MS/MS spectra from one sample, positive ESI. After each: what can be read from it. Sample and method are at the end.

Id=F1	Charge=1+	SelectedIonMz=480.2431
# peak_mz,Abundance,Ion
71.0494,0.066,C4H7O+
81.0700,0.069,C6H9+
93.0699,0.076,C7H9+
107.0857,0.055,C8H11+
135.1168,0.209,C10H15+
153.0183,0.117,C7H5O4+
153.1274,1.000,C10H17O+
154.1309,0.045,
171.0290,0.033,
179.0339,0.062,C9H7O4+
//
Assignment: Likely formula C21H34O11 ([M+NH4]+, ion C21H38NO11+). Elutes at 3.2 min.

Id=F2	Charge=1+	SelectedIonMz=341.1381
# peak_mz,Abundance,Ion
137.0596,1.000,C8H9O2+
161.0598,0.414,C10H9O2+ (C10H12O3 lost)
175.0754,0.771,C11H11O2+ (C9H10O3 lost)
187.0751,0.247,C12H11O2+ (C8H10O3 lost)
189.0906,0.128,C12H13O2+ (C8H8O3 lost)
191.0337,0.175,C10H7O4+ (C10H14O lost)
217.0860,0.130,C13H13O3+ (C7H8O2 lost)
231.0804,0.124,C17H11O+ (C3H10O4 lost)
263.1059,0.156,C18H15O2+ (C2H6O3 lost)
279.1020,0.092,C18H15O3+ (C2H6O2 lost)
291.1013,0.300,C19H15O3+ (CH6O2 lost)
309.1112,0.448,C19H17O4+ (CH4O lost)
323.1273,0.164,C20H19O4+ (H2O lost)
341.1389,0.319,C20H21O5+ precursor
//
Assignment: The ion is C20H21O5+. Elutes at 3.0 min.

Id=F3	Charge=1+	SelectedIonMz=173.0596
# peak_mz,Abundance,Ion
91.0544,0.070,C7H7+ (C4H2O2 lost)
103.0542,0.179,C8H7+ (C3H2O2 lost)
115.0542,0.523,C9H7+ (C2H2O2 lost)
117.0698,0.595,C9H9+ (C2O2 lost)
130.0414,0.049,
131.0856,0.104,
145.0648,0.773,C10H9O+ (CO lost)
145.1013,0.061,
155.0603,0.089,
158.1089,0.077,
173.0597,1.000,C11H9O2+ precursor
//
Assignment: The ion is C11H9O2+. Elutes at 3.2 min.

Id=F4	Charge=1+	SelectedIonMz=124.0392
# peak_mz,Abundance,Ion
67.0545,0.021,
68.0498,0.015,C4H6N+ (C2O2 lost)
69.0338,0.012,C4H5O+ (C2HNO lost)
78.0340,0.014,C5H4N+ (CH2O2 lost)
81.0701,0.039,
95.0493,0.021,
95.0855,0.016,
96.0444,0.251,C5H6NO+ (CO lost)
97.0284,0.171,C5H5O2+ (HCN lost)
124.0393,1.000,C6H6NO2+ precursor
//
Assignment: The ion is C6H6NO2+. Elutes at 3.1 min.

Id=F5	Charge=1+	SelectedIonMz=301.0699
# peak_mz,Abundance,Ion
135.0441,0.042,C8H7O2+ (C8H6O4 lost)
137.0233,0.260,C7H5O3+ (C9H8O3 lost)
163.0389,0.110,C9H7O3+ (C7H6O3 lost)
165.0547,0.132,C9H9O3+ (C7H4O3 lost)
183.0288,0.042,C8H7O5+ (C8H6O lost)
191.0338,1.000,C10H7O4+ (C6H6O2 lost)
192.0372,0.037,
259.0598,0.147,C14H11O5+ (C2H2O lost)
301.0706,0.097,C16H13O6+ precursor
//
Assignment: The ion is C16H13O6+. Elutes at 3.2 min.

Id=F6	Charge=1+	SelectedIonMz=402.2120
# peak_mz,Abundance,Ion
55.0548,0.111,C4H7+
83.0856,0.474,C6H11+
115.1117,0.176,C7H15O+
124.0393,0.903,C6H6NO2+
142.0499,1.000,C6H8NO3+
206.1176,0.436,C12H16NO2+ (C7H16O6 lost)
224.1281,0.559,C12H18NO3+ (C7H14O5 lost)
256.1541,0.337,C13H22NO4+ (C6H10O4 lost)
288.1086,0.031,
370.1861,0.034,
//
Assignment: Tentative composition C19H32NO8+. Elutes at 3.1 min.

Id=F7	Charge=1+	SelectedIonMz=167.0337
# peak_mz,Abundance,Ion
56.9652,0.088,
65.0390,0.049,C5H5+ (C3H2O4 lost)
79.0544,0.074,C6H7+ (C2O4 lost)
107.0490,0.136,
111.0440,0.513,C6H7O2+ (C2O2 lost)
121.0282,0.105,C7H5O2+ (CH2O2 lost)
121.0647,0.043,
123.0442,0.055,C7H7O2+ (CO2 lost)
124.0518,0.035,
135.0439,0.084,
139.0388,0.528,C7H7O3+ (CO lost)
149.0234,0.368,C8H5O3+ (H2O lost)
152.0468,0.034,
167.0338,1.000,C8H7O4+ precursor
//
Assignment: The ion is C8H7O4+. Elutes at 3.0 min.

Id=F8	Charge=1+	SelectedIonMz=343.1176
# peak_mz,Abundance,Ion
137.0596,0.341,C8H9O2+
161.0599,0.344,C10H9O2+ (C9H10O4 lost)
191.0340,0.274,C10H7O4+ (C9H12O2 lost)
195.0804,0.217,C14H11O+ (C5H8O5 lost)
223.0753,0.504,C15H11O2+ (C4H8O4 lost)
233.0813,0.208,C13H13O4+ (C6H6O2 lost)
265.0851,0.351,C17H13O3+ (C2H6O3 lost)
268.0721,0.263,C16H12O4+•
283.0961,0.568,C17H15O4+ (C2H4O2 lost)
293.0803,0.233,C18H13O4+ (CH6O2 lost)
307.0959,0.271,C19H15O4+ (2 H2O lost)
311.0907,1.000,C18H15O5+ (CH4O lost)
325.1056,0.214,
343.1171,0.492,C19H19O6+ precursor
//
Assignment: The ion is C19H19O6+. Elutes at 3.0 min.

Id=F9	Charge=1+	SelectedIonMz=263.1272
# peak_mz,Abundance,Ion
91.0543,0.184,C7H7+ (C8H12O4 lost)
129.0699,0.218,C10H9+ (C5H10O4 lost)
133.0650,0.199,C9H9O+ (C6H10O3 lost)
135.0803,1.000,C9H11O+ (C6H8O3 lost)
159.0805,0.162,C11H11O+ (C4H8O3 lost)
173.0964,0.168,C12H13O+ (C3H6O3 lost)
187.1117,0.375,C13H15O+ (C2H4O3 lost)
199.1116,0.276,C14H15O+ (CH2O2 + H2O lost)
203.1065,0.348,C13H15O2+ (C2H4O2 lost)
215.1065,0.215,C14H15O2+ (CH4O2 lost)
217.1235,0.246,
227.1068,0.206,C15H15O2+ (2 H2O lost)
245.1170,0.452,C15H17O3+ (H2O lost)
263.1278,0.171,C15H19O4+ precursor
//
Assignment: The ion is C15H19O4+. Elutes at 2.9 min.

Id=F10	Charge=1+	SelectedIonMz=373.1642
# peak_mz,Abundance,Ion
119.0497,0.051,C8H7O+
123.0438,0.377,C7H7O2+
137.0598,0.077,C8H9O2+
147.0442,0.283,C9H7O2+
151.0390,1.000,C8H7O3+
153.0182,0.061,C7H5O4+
153.0543,0.055,C8H9O3+
165.0549,0.240,C9H9O3+
167.0705,0.252,C9H11O3+
181.0499,0.057,C9H9O4+ (C12H16O2 lost)
221.1174,0.835,C13H17O3+ (C8H8O3 lost)
253.0848,0.064,
303.0853,0.527,C16H15O6+ (C5H10 lost)
341.1024,0.059,
//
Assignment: The ion is C21H25O6+. Elutes at 3.2 min.

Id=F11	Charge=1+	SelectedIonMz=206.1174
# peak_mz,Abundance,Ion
79.0543,0.094,C6H7+ (C6H9NO2 lost)
81.0700,0.418,C6H9+ (C6H7NO2 lost)
109.0284,0.230,C6H5O2+ (C6H11N lost)
111.0440,0.112,C6H7O2+ (C6H9N lost)
123.0440,0.164,C7H7O2+ (C5H9N lost)
124.0393,0.083,C6H6NO2+ (C6H10 lost)
126.0549,0.602,C6H8NO2+ (C6H8 lost)
136.0394,0.163,C7H6NO2+ (C5H10 lost)
161.0597,0.094,C10H9O2+ (C2H7N lost)
163.0753,0.120,C10H11O2+ (C2H5N lost)
164.0705,0.160,C9H10NO2+ (C3H6 lost)
179.1071,0.093,C11H15O2+ (HCN lost)
189.0908,0.092,C12H13O2+ (NH3 lost)
206.1175,1.000,C12H16NO2+ precursor
//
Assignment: The ion is C12H16NO2+. Elutes at 3.0 min.

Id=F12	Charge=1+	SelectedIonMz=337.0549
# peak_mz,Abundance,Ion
153.0183,1.000,C7H5O4+ (C8H8O5 lost)
193.0488,0.046,C10H9O4+ (C5H4O5 lost)
203.0333,0.082,C11H7O4+ (C4H6O5 lost)
221.0443,0.233,C11H9O5+ (C4H4O4 lost)
231.0285,0.188,C12H7O5+ (C3H6O4 lost)
245.0446,0.064,C13H9O5+ (C2H4O4 lost)
249.0393,0.392,C12H9O6+ (C3H4O3 lost)
259.0232,0.230,C13H7O6+ (C2H6O3 lost)
273.0390,0.089,C14H9O6+ (CH2O2 + H2O lost)
291.0500,0.068,C14H11O7+ (CH2O2 lost)
301.0346,0.044,C15H9O7+ (2 H2O lost)
319.0446,0.360,C15H11O8+ (H2O lost)
//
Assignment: The ion is C15H13O9+. Elutes at 2.9 min.

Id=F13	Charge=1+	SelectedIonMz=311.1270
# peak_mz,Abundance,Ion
107.0491,0.364,C7H7O+
137.0597,1.000,C8H9O2+ (C11H10O2 lost)
147.0442,0.166,C9H7O2+ (C10H12O2 lost)
161.0600,0.156,C10H9O2+ (C9H10O2 lost)
187.0752,0.534,C12H11O2+ (C7H8O2 lost)
191.0854,0.191,C15H11+ (C4H8O4 lost)
219.0811,0.327,C16H11O+ (C3H8O3 lost)
247.0753,0.292,C17H11O2+ (C2H8O2 lost)
251.1067,0.695,C17H15O2+ (C2H4O2 lost)
261.0897,0.191,
279.1015,0.812,C18H15O3+ (CH4O lost)
293.1173,0.129,C19H17O3+ (H2O lost)
296.1039,0.150,C18H16O4+•
311.1272,0.926,C19H19O4+ precursor
//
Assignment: The ion is C19H19O4+. Elutes at 3.0 min.

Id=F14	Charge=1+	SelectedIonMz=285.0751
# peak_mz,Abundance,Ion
72.9195,0.033,
91.9098,0.044,
123.0443,0.048,C7H7O2+ (C9H6O3 lost)
150.0038,0.042,
165.0185,0.621,C8H5O4+ (C8H8O lost)
183.0288,1.000,C8H7O5+ (C8H6 lost)
184.0321,0.049,
191.0343,0.067,C10H7O4+ (C6H6O lost)
221.0582,0.055,
225.0909,0.076,
253.0856,0.185,
267.1018,0.066,
285.0754,0.399,C16H13O5+ precursor
//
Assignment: Likely formula C16H12O5 ([M+H]+, ion C16H13O5+). Elutes at 2.9 min.

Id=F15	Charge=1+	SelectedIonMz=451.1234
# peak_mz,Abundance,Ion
137.0597,0.120,C8H9O2+
147.0439,0.160,C9H7O2+
153.0182,0.219,C7H5O4+
171.0290,0.032,
273.0754,1.000,C15H13O5+ (C6H10O6 lost)
274.0787,0.055,
289.0705,0.031,
//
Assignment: Likely formula C21H22O11 ([M+H]+, ion C21H23O11+). Class: Flavonoids. Elutes at 3.2 min.

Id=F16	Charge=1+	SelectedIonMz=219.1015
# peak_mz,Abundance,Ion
129.0698,0.158,C10H9+ (C3H6O3 lost)
131.0855,0.239,C10H11+ (C3H4O3 lost)
141.0699,0.162,C11H9+ (C2H6O3 lost)
157.0648,0.181,C11H9O+ (C2H6O2 lost)
158.0725,0.083,
159.0805,0.269,C11H11O+ (C2H4O2 lost)
169.0646,0.134,C12H9O+ (CH6O2 lost)
174.0676,0.472,C11H10O2+•
175.0753,0.103,C11H11O2+ (C2H4O lost)
186.0676,0.115,C12H10O2+•
189.0910,1.000,C12H13O2+ (CH2O lost)
191.1065,0.081,C12H15O2+ (CO lost)
201.0909,0.363,C13H13O2+ (H2O lost)
219.1016,0.909,C13H15O3+ precursor
//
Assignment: The ion is C13H15O3+. Elutes at 2.9 min.

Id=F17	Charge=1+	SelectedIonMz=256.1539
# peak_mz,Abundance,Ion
55.0547,0.149,C4H7+
83.0856,0.506,C6H11+ (C7H11NO4 lost)
115.1117,0.176,C7H15O+ (C6H7NO3 lost)
124.0393,1.000,C6H6NO2+ (C7H16O2 lost)
126.0549,0.039,
142.0499,0.547,C6H8NO3+ (C7H14O lost)
206.1176,0.511,C12H16NO2+ (CH6O2 lost)
224.1281,0.276,C12H18NO3+ (CH4O lost)
//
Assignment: Tentative composition C13H22NO4+. Elutes at 3.1 min.

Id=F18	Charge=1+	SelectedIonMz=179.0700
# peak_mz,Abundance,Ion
55.0183,0.275,C3H3O+ (C7H8O2 lost)
91.0542,0.128,C7H7+ benzyl/tropylium
95.0491,0.031,C6H7O+ (C4H4O2 lost)
105.0699,0.149,C8H9+ (C2H2O3 lost)
119.0491,0.366,C8H7O+ (C2H4O2 lost)
123.0440,0.044,C7H7O2+ from *c1ccc(O)c(OC)c1
133.0647,0.218,C9H9O+ (CH2O2 lost)
146.0364,0.047,
147.0440,1.000,C9H7O2+ coumaroyl acylium
148.0473,0.037,
161.0597,0.591,C10H9O2+ (H2O lost)
179.0701,0.499,C10H11O3+ precursor
//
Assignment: C10H10O3, seen as [M+H]+. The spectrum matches Coniferyl aldehyde, COc1cc(C=CC=O)ccc1O (MSI level 2). Compound class: Benzenoids / Phenols. Elutes at 3.1 min.

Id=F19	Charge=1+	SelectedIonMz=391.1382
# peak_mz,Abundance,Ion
137.0596,1.000,C8H9O2+
149.0593,0.165,C9H9O2+
161.0599,0.294,C10H9O2+
253.0856,0.326,C16H13O3+ (C4H10O5 lost)
273.1115,0.228,C16H17O4+ (C4H6O4 lost)
285.1116,0.189,C17H17O4+ (C3H6O4 lost)
299.0910,0.113,C17H15O5+ (C3H8O3 lost)
311.0906,0.189,C18H15O5+ (C2H8O3 lost)
315.0863,0.042,C17H15O6+ (C3H8O2 lost)
325.1073,0.053,C19H17O5+ (CH6O3 lost)
337.1075,0.087,C20H17O5+ (3 H2O lost)
341.1018,0.140,C19H17O6+ (CH6O2 lost)
373.1285,0.045,C20H21O7+ (H2O lost)
391.1351,0.049,C20H23O8+ precursor
//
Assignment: Likely formula C20H22O8 ([M+H]+, ion C20H23O8+). Elutes at 3.1 min.
Structure candidates for C20H22O8 [M+H]+, most likely first: COc1cc(C2Oc3c(OC)cc(C(=O)C(O)CO)cc3C2CO)ccc1O: 0.14; not listed: 0.86

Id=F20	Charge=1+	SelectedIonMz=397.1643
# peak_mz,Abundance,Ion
137.0596,1.000,C8H9O2+
151.0753,0.157,C9H11O2+
161.0598,0.114,C10H9O2+
191.0703,0.096,C11H11O3+
213.0910,0.266,C14H13O2+ (C9H12O4 lost)
215.1064,0.106,C14H15O2+ (C9H10O4 lost)
225.0910,0.118,C15H13O2+ (C8H12O4 lost)
243.1017,0.225,C15H15O3+ (C8H10O3 lost)
273.1119,0.844,C16H17O4+ (C7H8O2 lost)
307.0964,0.107,C19H15O4+ (C4H10O2 lost)
351.1229,0.143,C21H19O5+ (C2H6O lost)
354.1459,0.261,C21H22O5+•
379.1536,0.127,C23H23O5+ (H2O lost)
397.1647,0.489,C23H25O6+ precursor
//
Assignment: The ion is C23H25O6+. Elutes at 3.2 min.

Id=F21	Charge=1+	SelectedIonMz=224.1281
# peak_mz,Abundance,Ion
81.0700,0.073,C6H9+ (C6H9NO3 lost)
109.0283,0.049,C6H5O2+ (C6H13NO lost)
123.0438,0.031,
126.0549,0.137,C6H8NO2+ (C6H10O lost)
163.0754,0.032,
206.1175,1.000,C12H16NO2+ (H2O lost)
207.1208,0.040,
224.1281,0.125,C12H18NO3+ precursor
//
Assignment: The ion is C12H18NO3+. Class: Benzoxazines. Elutes at 3.0 min.

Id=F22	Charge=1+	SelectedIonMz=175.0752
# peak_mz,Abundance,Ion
115.0541,0.102,C9H7+ (C2H4O2 lost)
117.0698,0.039,C9H9+ (C2H2O2 lost)
129.0700,0.017,C10H9+ (CH2O2 lost)
143.0491,0.037,C10H7O+ (CH4O lost)
144.0569,0.039,C10H8O+•
147.0440,0.031,C9H7O2+ (C2H4 lost)
147.0804,0.026,C10H11O+ (CO lost)
160.0518,0.342,C10H8O2+•
161.0553,0.012,
175.0753,1.000,C11H11O2+ precursor
//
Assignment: The ion is C11H11O2+. Elutes at 3.1 min.
Structure candidates, most likely first: Dehydrozingerone, COc1cc(C=CC(C)=O)ccc1O as [M+H-H2O]+: 0.27; 8-Methoxynaphthalene-1-ol, COc1cccc2cccc(O)c12 as [M+H]+: 0.06; not listed: 0.67

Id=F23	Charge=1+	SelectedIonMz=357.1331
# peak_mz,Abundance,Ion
55.0183,0.253,C3H3O+
137.0596,0.917,C8H9O2+
161.0597,0.275,C10H9O2+ (C10H12O4 lost)
175.0755,0.190,C11H11O2+ (C9H10O4 lost)
177.0546,0.465,C10H9O3+ (C10H12O3 lost)
185.0595,0.290,C12H9O2+ (C8H12O4 lost)
203.0701,1.000,C12H11O3+ (C8H10O3 lost)
215.0701,0.676,C13H11O3+ (C7H10O3 lost)
249.0907,0.203,C17H13O2+ (C3H8O4 lost)
277.0855,0.387,C18H13O3+ (C2H8O3 lost)
307.0959,0.318,C19H15O4+ (CH6O2 lost)
309.1113,0.391,C19H17O4+ (CH4O2 lost)
327.1225,0.259,C19H19O5+ (CH2O lost)
357.1329,0.445,C20H21O6+ precursor
//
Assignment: The ion is C20H21O6+. Elutes at 3.2 min.

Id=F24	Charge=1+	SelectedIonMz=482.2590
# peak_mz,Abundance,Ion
69.0337,0.045,C4H5O+
71.0494,0.062,C4H7O+
81.0701,0.050,C6H9+
85.0285,0.094,C4H5O2+
93.0700,0.073,C7H9+
97.0285,0.045,C5H5O2+
115.0390,0.093,C5H7O3+
133.0495,0.057,C5H9O4+
135.1167,0.176,C10H15+
145.0493,0.041,C6H9O4+
153.1273,1.000,C10H17O+
//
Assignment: Likely formula C21H36O11 ([M+NH4]+, ion C21H40NO11+). Elutes at 3.0 min.
Structure candidates for C21H36O11 [M+NH4]+, most likely first: C=CC1(C)CCC(C(C)(C)OC2OC(COC3OCC(O)(CO)C3O)C(O)C(O)C2O)O1: 0.13; CC1(C)C2CCC(O)(COC3OC(COC4OCC(O)(CO)C4O)C(O)C(O)C3O)C1C2: 0.04; CC1(C)OC2(C)CCC1CC2OC1OC(COC2OCC(O)(CO)C2O)C(O)C(O)C1O: 0.04; Linalool oxide D 3-[apiosyl-(1->6)-glucoside], C=CC1(C)CCC(OC2OC(COC3OCC(O)(CO)C3O)C(O)C(O)C2O)C(C)(C)O1: 0.04; not listed: 0.75

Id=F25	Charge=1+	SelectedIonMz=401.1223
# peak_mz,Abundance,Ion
69.0338,0.471,C4H5O+
147.0440,0.216,C9H7O2+
165.0183,0.216,C8H5O4+
183.0287,0.216,C8H7O5+
191.0336,0.256,C10H7O4+
206.0548,0.404,
219.0288,1.000,C11H7O5+ (C10H14O3 lost)
245.0443,0.526,C13H9O5+ (C8H12O3 lost)
263.0547,0.828,C13H11O6+ (C8H10O2 lost)
281.0652,0.170,C13H13O7+ (C8H8O lost)
285.0754,0.248,C16H13O5+ (C5H8O3 lost)
339.0862,0.415,C19H15O6+ (C2H6O2 lost)
365.1022,0.208,C21H17O6+ (2 H2O lost)
401.1212,0.191,C21H21O8+ precursor
//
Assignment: Likely formula C21H20O8 ([M+H]+, ion C21H21O8+). Elutes at 3.1 min.
Structure candidates, most likely first: CC1OC(c2c(O)cc(O)c3c2OC(c2ccc(O)cc2)CC3=O)C(O)C(O)C1O as [M+H-H2O]+: 0.05; O=C1CC(c2ccc(O)cc2)Oc2c1c(O)cc1c2C2OC(CO)C(O)CC2O1 as [M+H]+: 0.04; O=C1CC(c2ccc(O)cc2)Oc2cc3c(c(O)c21)C1OC(CO)C(O)CC1O3 as [M+H]+: 0.03; CC1OC(c2c(O)cc3c(c2O)C(=O)CC(c2ccc(O)cc2)O3)C(O)C(O)C1O as [M+H-H2O]+: 0.03; not listed: 0.85

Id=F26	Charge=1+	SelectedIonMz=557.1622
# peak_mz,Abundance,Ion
217.0477,0.075,C10H10NaO4+
232.0705,0.792,C11H13NaO4+•
233.0783,0.165,C11H14NaO4+
347.0737,0.226,C15H16NaO8+
557.1628,1.000,C26H30NaO12+ precursor
//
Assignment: The ion is C26H30NaO12+. Elutes at 3.1 min.

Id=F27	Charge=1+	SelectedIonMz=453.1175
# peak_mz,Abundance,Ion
123.0440,0.486,C7H7O2+
137.0233,0.284,C7H5O3+
147.0439,0.177,C9H7O2+
163.0389,0.198,C9H7O3+
165.0546,0.154,C9H9O3+
191.0337,1.000,C10H7O4+
203.0336,0.076,C11H7O4+
207.0650,0.087,C11H11O4+
271.0600,0.080,C15H11O5+ (C9H10O4 lost)
301.0700,0.203,C16H13O6+ (C8H8O3 lost)
313.0700,0.214,C17H13O6+ (C7H8O3 lost)
317.0654,0.097,C16H13O7+ (C8H8O2 lost)
343.0811,0.264,C18H15O7+ (C6H6O2 lost)
411.1072,0.071,C22H19O8+ (C2H2O lost)
//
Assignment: The ion is C24H21O9+. Elutes at 3.2 min.

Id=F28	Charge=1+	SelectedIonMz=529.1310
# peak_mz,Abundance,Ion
83.8723,0.026,
153.1265,0.041,C10H17O+
167.0321,0.030,C6H8NaO4+
187.0365,0.026,
221.0423,0.161,C9H10NaO5+
331.0784,0.657,C15H16NaO7+ (C9H10O5 lost)
529.1295,1.000,C24H26NaO12+ precursor
//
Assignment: The ion is C24H26NaO12+. Elutes at 3.2 min.

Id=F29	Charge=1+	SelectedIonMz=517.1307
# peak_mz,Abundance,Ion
137.0598,0.162,C8H9O2+
151.0388,0.050,C8H7O3+
163.0392,0.054,C9H7O3+
177.0158,0.039,C7H6NaO4+
192.0390,0.799,C8H9NaO4+•
193.0461,0.142,C8H10NaO4+
195.1811,0.035,
347.0743,0.075,C15H16NaO8+ (C8H10O4 lost)
379.9783,0.035,
517.1335,1.000,C23H26NaO12+ precursor
//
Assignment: Likely formula C23H26O12 ([M+Na]+, ion C23H26NaO12+). Elutes at 3.0 min.

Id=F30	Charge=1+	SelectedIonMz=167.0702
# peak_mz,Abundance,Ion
78.0466,0.029,C6H6+•
79.0545,0.081,C6H7+ (C3H4O3 lost)
81.0699,0.018,C6H9+ (C3H2O3 lost)
84.9596,0.050,
107.0491,0.133,C7H7O+ (C2H4O2 lost)
121.0647,0.018,C8H9O+ (CH2O2 lost)
123.0440,0.079,C7H7O2+ (C2H4O lost)
124.0521,0.062,C7H8O2+•
139.0387,0.023,C7H7O3+ (C2H4 lost)
149.0233,0.018,
151.0392,0.018,C8H7O3+ (CH4 lost)
152.0473,0.046,C8H8O3+•
165.0186,0.016,
167.0703,1.000,C9H11O3+ precursor
//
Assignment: The ion is C9H11O3+. Possibly formed in the source. Elutes at 3.2 min.

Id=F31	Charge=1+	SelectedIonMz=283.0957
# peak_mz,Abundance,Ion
121.0285,0.326,C7H5O2+ (C10H10O2 lost)
137.0598,0.054,C8H9O2+ (C9H6O2 lost)
174.0681,0.087,
205.0650,0.043,C15H9O+ (C2H6O3 lost)
223.0758,0.437,C15H11O2+ (C2H4O2 lost)
233.0598,0.116,C16H9O2+ (CH6O2 lost)
237.0912,0.146,C16H13O2+ (CH2O2 lost)
250.0614,0.042,
251.0702,1.000,C16H11O3+ (CH4O lost)
252.0757,0.034,
255.0661,0.050,
265.0850,0.301,C17H13O3+ (H2O lost)
268.0734,0.123,C16H12O4+•
283.0960,0.808,C17H15O4+ precursor
//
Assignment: The ion is C17H15O4+. Elutes at 3.3 min.

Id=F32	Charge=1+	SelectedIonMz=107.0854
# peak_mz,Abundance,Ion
53.0391,0.082,C4H5+ (C4H6 lost)
55.0184,0.043,
65.0390,0.103,C5H5+ (C3H6 lost)
67.0547,0.057,C5H7+ (C3H4 lost)
79.0544,0.491,C6H7+ (C2H4 lost)
91.0542,1.000,C7H7+ (CH4 lost)
95.0491,0.113,
97.0078,0.046,
105.0698,0.474,
107.0855,0.975,C8H11+ precursor
//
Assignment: The ion is C8H11+. Elutes at 3.1 min.

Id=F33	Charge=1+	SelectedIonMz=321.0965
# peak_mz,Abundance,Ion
69.0338,0.059,C4H5O+
81.0336,0.522,C5H5O+
109.0284,0.258,C6H5O2+
145.0288,0.237,C9H5O2+ (C7H12O5 lost)
153.0188,0.040,C7H5O4+ (C9H12O3 lost)
177.0546,1.000,C10H9O3+ (C6H8O4 lost)
269.1798,0.036,
321.0956,0.542,C16H17O7+ precursor
//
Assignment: The ion is C16H17O7+. Class: Cinnamic acids and derivatives. Elutes at 2.9 min.

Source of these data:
Sample origin: Mus musculus
MS platform: Q Exactive
Preparation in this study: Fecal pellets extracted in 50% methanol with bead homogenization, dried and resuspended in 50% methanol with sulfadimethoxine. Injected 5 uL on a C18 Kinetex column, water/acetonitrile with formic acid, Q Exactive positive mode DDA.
Setting: chronic disruption of rhythms
Strain: C57BL/6N
Latitude and longitude as deposited: 40.10 N, 107.25 W
Treatment: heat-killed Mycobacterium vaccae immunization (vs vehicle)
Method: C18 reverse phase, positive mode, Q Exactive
Time: day -1
Material: feces
Social defeat: SD
Project: ONR Primary - Stool
Repository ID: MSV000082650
